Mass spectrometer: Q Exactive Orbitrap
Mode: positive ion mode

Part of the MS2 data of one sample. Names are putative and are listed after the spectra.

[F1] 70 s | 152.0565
MZ 152.057 h 999 annotation C5H6N5O+ precursor; MZ 147.014 h 13; MZ 135.051 h 12; MZ 135.030 h 117 annotation C5H3N4O+ loss of NH3; MZ 133.034 h 14;
MZ 129.979 h 11; MZ 128.045 h 42; MZ 119.019 h 18; MZ 115.024 h 11; MZ 111.968 h 12;
MZ 110.035 h 84 annotation C4H4N3O+ loss of CH2N2; MZ 109.051 h 16 annotation C4H5N4+ loss of HNCO; MZ 103.024 h 10; MZ 85.029 h 10; MZ 84.081 h 25;
MZ 70.959 h 17; MZ 70.942 h 17; MZ 57.034 h 10
[F2] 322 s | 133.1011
MZ 133.101 h 999 annotation C10H13+ precursor; MZ 131.086 h 85; MZ 118.078 h 56; MZ 117.070 h 40 annotation C9H9+ loss of CH4; MZ 115.054 h 51;
MZ 106.074 h 30; MZ 105.070 h 564 annotation C8H9+ loss of C2H4; MZ 103.055 h 30 annotation C8H7+ loss of C2H6; MZ 93.070 h 42 annotation C7H9+ loss of C3H4; MZ 91.055 h 162 annotation C7H7+ loss of C3H6;
MZ 88.040 h 24; MZ 88.022 h 15; MZ 87.056 h 42; MZ 79.055 h 51 annotation C6H7+ loss of C4H6; MZ 74.024 h 106;
MZ 70.066 h 12; MZ 55.055 h 19; MZ 53.039 h 13
[F3] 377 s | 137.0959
MZ 137.096 h 999 annotation C9H13O+ precursor; MZ 122.073 h 412 annotation C8H10O+•; MZ 121.065 h 36 annotation C8H9O+ loss of CH4; MZ 119.086 h 136 annotation C9H11+ loss of H2O; MZ 109.101 h 405 annotation C8H13+ loss of CO;
MZ 109.065 h 374 annotation C7H9O+ loss of C2H4; MZ 107.086 h 41 annotation C8H11+ loss of CH2O; MZ 107.049 h 90 annotation C7H7O+ loss of C2H6; MZ 95.086 h 73 annotation C7H11+ loss of C2H2O; MZ 95.050 h 104 annotation C6H7O+ loss of C3H6;
MZ 93.070 h 50 annotation C7H9+ loss of C2H4O; MZ 91.055 h 149 annotation C7H7+ loss of C2H6O; MZ 81.070 h 128 annotation C6H9+ loss of C3H4O; MZ 81.034 h 33 annotation C5H5O+ loss of C4H8; MZ 79.055 h 57 annotation C6H7+ loss of C3H6O;
MZ 69.034 h 26 annotation C4H5O+ loss of C5H8; MZ 67.055 h 371 annotation C5H7+ loss of C4H6O; MZ 55.055 h 32 annotation C4H7+ loss of C5H6O

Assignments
F1 (152.0565): Ion formula C5H6N5O+; adduct and structure open.
F2 (133.1011): Ion formula C10H13+; adduct and structure open.
F3 (137.0959): Likely formula C9H12O ([M+H]+, ion C9H13O+).
Structure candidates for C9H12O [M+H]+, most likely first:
Mesitol, Cc1cc(C)c(O)c(C)c1 40%
2,4,4-trimethylcyclohexa-2,5-dien-1-one, CC1=CC(C)(C)C=CC1=O 20%
2,3,6-Trimethylphenol, Cc1ccc(C)c(O)c1C 6%
3,4,5-trimethylphenol, Cc1cc(O)cc(C)c1C 5%
2,3,5-trimethylphenol, Cc1cc(C)c(C)c(O)c1 4%
not listed 25%
